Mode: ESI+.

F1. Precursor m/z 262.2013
Intense	262.2016 [precursor]
Faint	88.0759 [C4H10NO+] / 70.0654 [C4H8N+] / 55.0547 [C4H7+] / 69.0702 [C5H9+] / 244.1915 [C13H26NO3+ (loss of H2O)] / 106.0864 [C4H12NO2+] / 54.9447
What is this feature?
Likely formula C13H27NO4 ([M+H]+, ion C13H28NO4+). Retention time: 407 s.
Candidates for C13H27NO4 [M+H]+, with the chance of each: O=C(O)CCCCCCCCN(CCO)CCO (in silico) (15%); not listed (85%)

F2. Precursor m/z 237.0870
Intense	165.0661 [C8H9N2O2+ (loss of C3H4O2)] / 237.0871 [precursor] / 195.0765 [C9H11N2O3+ (loss of C2H2O)]
Moderate	131.0735 [C9H9N+•] / 177.0660 [C9H9N2O2+ (loss of C2H4O2)] / 130.0655 [C9H8N+] / 119.0730 [C8H9N+•] / 173.0841
Faint	132.0572 / 207.0763 [C10H11N2O3+ (loss of CH2O)]
What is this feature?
The ion is C11H13N2O4+. Retention time: 436 s.

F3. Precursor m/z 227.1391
Intense	227.1395 [precursor]
Moderate	86.0967 [C5H12N+]
Faint	86.0601 [C4H8NO+] / 68.0498 [C4H6N+] / 90.9770 / 192.2261 / 96.8917 / 173.1910 / 142.1436 / 66.9366
Identity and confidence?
The ion is C11H19N2O3+. Retention time: 437 s.
Candidates for C11H18N2O3 [M+H]+, with the chance of each: CC(C)CC1N=C(O)C2CCC(O)N2C1=O (20%); CCC(C)C1NC(=O)C2CC(O)CN2C1=O (5%); cyclo(L-Leu-L-4-Hyp), CC(C)CC1NC(=O)C2CC(O)CN2C1=O (5%); not listed (70%)

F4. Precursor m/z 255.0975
Intense	237.0872 [C11H13N2O4+ (loss of H2O)] / 165.0661 [C8H9N2O2+ (loss of C3H6O3)]
Moderate	195.0767 [C9H11N2O3+ (loss of C2H4O2)] / 131.0732 [C9H9N+•] / 119.0732 [C8H9N+•] / 177.0659 [C9H9N2O2+ (loss of C2H6O3)] / 173.0834 / 207.0766 [C10H11N2O3+ (loss of CH4O2)] / 130.0651 [C9H8N+]
Faint	160.0636
What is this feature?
The ion is C11H15N2O5+. Retention time: 444 s.

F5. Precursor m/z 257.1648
Intense	168.0810 [C12H10N+ (loss of C4H11NO)] / 226.1230 [C15H16NO+ (loss of CH5N)]
Moderate	257.1651 [precursor] / 208.1122 [C15H14N+ (loss of CH7NO)] / 156.0811 [C11H10N+]
Faint	167.0734 [C12H9N+•] / 193.0888 / 198.1278 [C14H16N+ (loss of C2H5NO)] / 192.0821 / 166.0776
What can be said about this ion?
C16H20N2O, seen as [M+H]+. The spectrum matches Chanoclavine-I, c1cc2c3c(c[nH]c3c1)CC(NC)C2C=C(C)CO (MSI level 2). No standard was run, so an isomer is possible. Retention time: 468 s.

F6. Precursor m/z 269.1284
Intense	269.1288 [precursor]
Moderate	251.1183 [C16H15N2O+ (loss of H2O)]
Faint	236.0947 [C15H12N2O+•] / 130.0653 [C9H8N+] / 196.0991 [C13H12N2+•] / 223.1232 [C15H15N2+ (loss of CH2O2)] / 167.0728 [C12H9N+•] / 210.0917 [C14H12NO+ (loss of C2H5NO)] / 235.0865 [C15H11N2O+ (loss of CH6O)] / 194.0972 [C14H12N+ (loss of C2H5NO2)]
Annotation?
Likely formula C16H16N2O2 ([M+H]+, ion C16H17N2O2+). Retention time: 531 s.
Candidates for C16H16N2O2 [M+H]+, with the chance of each: Rugulovasine B, CNC1Cc2c[nH]c3cccc(c23)C12C=C(C)C(=O)O2 (23%); CC1=CC2(O)c3cccc4[nH]cc(c34)CC2N(C)C1=O (13%); not listed (64%)

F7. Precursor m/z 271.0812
Intense	211.0606 [C10H11O5+ (loss of C2H4O2)] / 91.0544 [C7H7+] / 165.0551 [C9H9O3+] / 95.0493 [C6H7O+] / 119.0493 [C8H7O+] / 221.0445 [C11H9O5+ (loss of CH6O2)] / 225.0758 [C11H13O5+ (loss of CH2O2)] / 257.0657 [C11H13O7+ (loss of CH2)] / 147.0442 [C9H7O2+] / 239.0557 [C11H11O6+ (loss of CH4O)]
What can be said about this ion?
Likely formula C12H14O7 ([M+H]+, ion C12H15O7+). Retention time: 772 s.

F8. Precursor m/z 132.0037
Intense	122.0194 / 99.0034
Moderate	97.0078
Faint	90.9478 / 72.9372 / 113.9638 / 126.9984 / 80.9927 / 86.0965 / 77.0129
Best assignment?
No annotation. Retention time: 853 s.

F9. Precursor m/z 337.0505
Intense	337.0509 [precursor]
Moderate	319.0406 [C16H13Cl2N2O+ (loss of H2O)] / 269.0481 [C15H10ClN2O+ (loss of CH5ClO)]
Faint	284.0706 [C16H13ClN2O+•] / 283.0646 [C16H12ClN2O+ (loss of H3ClO)] / 255.0702 / 197.9877 [C9H6Cl2N+] / 249.1026 [C16H13N2O+ (loss of H2Cl2O)] / 140.0702 [C7H10NO2+] / 304.0163 [C15H10Cl2N2O+•]
Annotation?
Likely formula C16H14Cl2N2O2 ([M+H]+, ion C16H15Cl2N2O2+). Retention time: 856 s.
Candidates for C16H14Cl2N2O2 [M+H]+, with the chance of each: 2,8-Dichlororugulovasine A, CNC1Cc2c(Cl)[nH]c3c(Cl)ccc(c23)C12C=C(C)C(=O)O2 (26%); not listed (74%)

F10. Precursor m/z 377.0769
Intense	341.0561
Moderate	377.0765 [precursor] / 359.0665 [C20H11N2O5+ (loss of H2O)] / 313.0616
Faint	285.0659 / 214.0652 / 239.0603 / 258.0551 / 295.0503 / 230.0603
Identity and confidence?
Ion formula probably C20H13N2O6+. Retention time: 887 s.
Candidates for C20H12N2O6 [M+H]+, with the chance of each: 1-anilino-4,5-dihydroxy-8-nitroanthracene-9,10-dione, O=C1c2c(O)ccc(Nc3ccccc3)c2C(=O)c2c([N+](=O)[O-])ccc(O)c21 (11%); 5-anilino-2,3-dihydroxy-1-nitroanthracene-9,10-dione, O=C1c2cc(O)c(O)c([N+](=O)[O-])c2C(=O)c2cccc(Nc3ccccc3)c21 (4%); 2-anilino-1,3-dihydroxy-4-nitroanthracene-9,10-dione, O=C1c2ccccc2C(=O)c2c1c(O)c(Nc1ccccc1)c(O)c2[N+](=O)[O-] (4%); not listed (81%)

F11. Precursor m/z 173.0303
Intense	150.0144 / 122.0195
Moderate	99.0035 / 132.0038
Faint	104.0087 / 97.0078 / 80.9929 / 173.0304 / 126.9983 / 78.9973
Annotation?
Unknown. Retention time: 894 s.

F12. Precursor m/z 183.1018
Intense	183.1019 [precursor] / 137.0963 [C9H13O+ (loss of CH2O2)]
Moderate	165.0913 [C10H13O2+ (loss of H2O)] / 99.0442 [C5H7O2+ (loss of C5H8O)]
Faint	113.9641 / 95.0857 / 123.0807 [C8H11O+ (loss of C2H4O2)] / 109.1013 [C8H13+ (loss of C2H2O3)] / 67.0546 / 81.0336 [C5H5O+]
What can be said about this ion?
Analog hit: Phloroglucinol | Oc1cc(O)cc(O)c1 | [M+H]+ | delta +56.0626 | +C4H8. Likely C10H14O3, observed as [M+H]+. The formula is firmer than the structure. Retention time: 895 s.

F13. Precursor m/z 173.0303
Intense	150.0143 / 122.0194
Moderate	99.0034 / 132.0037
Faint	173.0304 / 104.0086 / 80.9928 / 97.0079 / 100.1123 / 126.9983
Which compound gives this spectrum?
No confident match or formula. Retention time: 944 s.

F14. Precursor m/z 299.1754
Intense	212.1437 [C15H18N+ (loss of C3H5NO2)]
Moderate	299.1761 [precursor]
Faint	168.0810 [C12H10N+] / 170.0964 [C12H12N+] / 154.0654 [C11H8N+] / 88.0393 [C3H6NO2+] / 182.0972 [C13H12N+] / 197.1206 / 183.1048 / 156.0808
What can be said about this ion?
The ion is C18H23N2O2+. Retention time: 949 s.

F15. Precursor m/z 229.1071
Intense	229.1074 [precursor] / 211.0969 [C11H15O4+ (loss of H2O)] / 169.0863 [C9H13O3+ (loss of C2H4O2)] / 193.0865 [C11H13O3+ (loss of 2 H2O)]
Moderate	95.0856 [C7H11+] / 123.0808 [C8H11O+] / 109.0285 [C6H5O2+] / 67.0543 [C5H7+]
Faint	113.0236 [C5H5O3+] / 105.0704 [C8H9+]
What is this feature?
Likely formula C11H16O5 ([M+H]+, ion C11H17O5+). Retention time: 954 s.
Candidates for C11H16O5 [M+H]+, with the chance of each: CCCCCC1=C(O)C(CC(=O)O)OC1=O (in silico) (11%); not listed (89%)

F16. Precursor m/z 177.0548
Intense	177.0548 [precursor]
Moderate	162.0315 [C9H6O3+•]
Faint	134.0369 [C8H6O2+•] / 106.0414 [C7H6O+•] / 78.0467 / 59.9502
Identity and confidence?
The ion is C10H9O3+. Retention time: 960 s.

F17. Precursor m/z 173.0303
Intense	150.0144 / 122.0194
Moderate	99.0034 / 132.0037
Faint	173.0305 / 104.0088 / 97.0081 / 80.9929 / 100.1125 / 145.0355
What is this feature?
Unassigned. Retention time: 961 s.

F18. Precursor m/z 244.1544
Intense	226.1439 [C12H20NO3+ (loss of H2O)] / 167.1068 [C10H15O2+ (loss of C2H7NO2)]
Moderate	202.1439 [C10H20NO3+ (loss of C2H2O)] / 142.1229 [C8H16NO+] / 60.0448 [C2H6NO+] / 244.1549 [precursor]
Faint	184.1334 [C10H18NO2+ (loss of C2H4O2)] / 226.0859 / 97.0286 [C5H5O2+] / 198.0913
Which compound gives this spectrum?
The ion is C12H22NO4+. Retention time: 962 s.

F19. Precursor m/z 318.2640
Intense	237.1852 [C15H25O2+ (loss of C2H11NO2)] / 255.1957 [C15H27O3+ (loss of C2H9NO)]
Faint	219.1749 [C15H23O+ (loss of C2H13NO3)] / 109.1015 [C8H13+] / 107.0855 [C8H11+] / 95.0855 [C7H11+] / 318.2631 [precursor] / 93.0704 [C7H9+] / 273.2050 / 255.2208
Which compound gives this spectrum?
The ion is C17H36NO4+. Retention time: 974 s.

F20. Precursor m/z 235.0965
Intense	207.1018 [C12H15O3+ (loss of CO)]
Moderate	189.0909 [C12H13O2+ (loss of CH2O2)] / 161.0966 [C11H13O+ (loss of C2H2O3)] / 143.0858 [C11H11+ (loss of C2H4O4)]
Faint	235.0966 [precursor] / 133.1014 / 105.0703 / 171.0802 / 146.0724
Annotation?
The ion is C13H15O4+. Retention time: 979 s.

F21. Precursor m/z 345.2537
Intense	345.2540 [precursor]
Moderate	174.1151 [C11H14N2+•]
Faint	229.1705 [C15H21N2+] / 160.0994 [C10H12N2+•] / 244.1933 [C16H24N2+•] / 231.1862 [C15H23N2+] / 159.0916 [C10H11N2+] / 259.1442 [C15H19N2O2+ (loss of C6H14)] / 241.1338 / 149.1078 [C9H13N2+]
Which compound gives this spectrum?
The ion is C21H33N2O2+. Retention time: 986 s.

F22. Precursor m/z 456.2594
Intense	204.0870 [C8H14NO5+] / 138.0551 [C7H8NO2+]
Moderate	186.0767 [C8H12NO4+] / 456.2619 [precursor] / 96.0445 [C5H6NO+] / 84.0446 [C4H6NO+] / 168.0658 [C8H10NO3+] / 144.0656 [C6H10NO3+] / 126.0551 [C6H8NO2+]
Faint	219.2298
Annotation?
The ion is C23H38NO8+. Retention time: 992 s.

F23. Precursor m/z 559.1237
Intense	559.1248 [precursor] / 273.0759 [C15H13O5+] / 289.0708 [C15H13O6+]
Moderate	255.0654 [C15H11O4+] / 271.0602 [C15H11O5+] / 213.0549 [C13H9O3+]
Faint	225.0556 [C14H9O3+] / 258.0518 [C14H10O5+•] / 227.0705 [C14H11O3+] / 241.0497 [C14H9O4+]
What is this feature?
Likely formula C30H22O11 ([M+H]+, ion C30H23O11+). Retention time: 998 s.

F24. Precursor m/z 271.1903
Intense	235.1694 [C15H23O2+ (loss of 2 H2O)]
Moderate	253.1806 [C15H25O3+ (loss of H2O)] / 123.0807 [C8H11O+] / 217.1591 [C15H21O+ (loss of 3 H2O)] / 95.0857 [C7H11+] / 107.0857 [C8H11+] / 67.0544 [C5H7+] / 105.0700 [C8H9+]
Faint	193.1591 [C13H21O+ (loss of C2H6O3)] / 81.0700 [C6H9+]
Best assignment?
Likely formula C15H26O4 ([M+H]+, ion C15H27O4+). Retention time: 999 s.

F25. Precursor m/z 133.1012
Intense	133.1014 [precursor]
Moderate	105.0701 [C8H9+ (loss of C2H4)]
Faint	89.0022 / 91.0546 [C7H7+ (loss of C3H6)] / 90.0007 / 131.0858 / 99.0064 / 117.0702 [C9H9+ (loss of CH4)] / 117.9597 / 118.0787 [C9H10+•]
Annotation?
The ion is C10H13+. Retention time: 1003 s.

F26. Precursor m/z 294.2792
Intense	294.2793 [precursor]
Moderate	86.0602 [C4H8NO+]
Faint	69.0701 [C5H9+] / 55.0547 [C4H7+] / 67.0544 [C5H7+] / 95.0855 [C7H11+] / 81.0700 [C6H9+] / 56.0499 [C3H6N+] / 91.0543 [C7H7+] / 57.0703 [C4H9+]
Which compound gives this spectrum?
The ion is C19H36NO+. Retention time: 1009 s.

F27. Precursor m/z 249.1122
Intense	221.1174 [C13H17O3+ (loss of CO)]
Moderate	189.0910 [C12H13O2+ (loss of C2H4O2)] / 161.0965 [C11H13O+ (loss of C3H4O3)] / 143.0854 [C11H11+]
Faint	146.0728 [C10H10O+•] / 171.0799 [C12H11O+ (loss of C2H6O3)] / 133.1014 / 128.0618 / 105.0695 / 118.1195
Identity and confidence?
The ion is C14H17O4+. Retention time: 1021 s.

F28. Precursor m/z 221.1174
Intense	221.1174 [precursor] / 189.0912 [C12H13O2+ (loss of CH4O)]
Moderate	143.0856 [C11H11+ (loss of C2H6O3)] / 161.0963 [C11H13O+ (loss of C2H4O2)]
Faint	171.0804 [C12H11O+ (loss of CH6O2)] / 146.0728 [C10H10O+•] / 105.0699 [C8H9+] / 128.0623 / 133.1012 [C10H13+ (loss of C3H4O3)] / 203.1069
What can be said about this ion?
Level 3: related to the [M+H-H2O]+ ion of Sinapyl alcohol, COc1cc(C=CCO)cc(OC)c1O, with +C2H4 (+28.0313 Da). Ion formula C13H17O3+. The link is tentative. May be an in-source fragment of F27. Retention time: 1021 s.

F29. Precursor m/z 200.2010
Intense	200.2011 [precursor]
Faint	88.0759 [C4H10NO+] / 57.0703 [C4H9+] / 102.0915 [C5H12NO+ (loss of C7H14)] / 74.0602 [C3H8NO+] / 71.0859 [C5H11+] / 135.9702 / 55.0548 [C4H7+] / 116.1070 [C6H14NO+ (loss of C6H12)] / 83.0855 [C6H11+]
What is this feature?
Likely formula C12H25NO ([M+H]+, ion C12H26NO+). Class: Fatty Acyls. Retention time: 1080 s.
Candidates for C12H25NO [M+H]+, with the chance of each: Dodecanamide, CCCCCCCCCCCC(N)=O (38%); N,N-Dimethyldecanamide, CCCCCCCCCC(=O)N(C)C (6%); not listed (56%)

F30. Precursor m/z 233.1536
Intense	233.1538 [precursor]
Moderate	215.1434 [C15H19O+ (loss of H2O)]
Faint	159.1168 [C12H15+ (loss of C3H6O2)] / 145.1013 [C11H13+ (loss of C4H8O2)] / 187.1483 [C14H19+ (loss of CH2O2)] / 133.1010 [C10H13+] / 158.1088 [C12H14+•] / 143.0859 [C11H11+ (loss of C4H10O2)] / 182.1099 / 161.1321 [C12H17+ (loss of C3H4O2)]
What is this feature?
The ion is C15H21O2+. Retention time: 1104 s.

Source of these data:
Organism or sample type: Camellia sinensis
Mass spectrometer: Thermo Q-Exactive Focus
Material: dark tea leaves
Study: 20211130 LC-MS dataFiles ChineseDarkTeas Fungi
Tags: Chinese dark teas, fungi
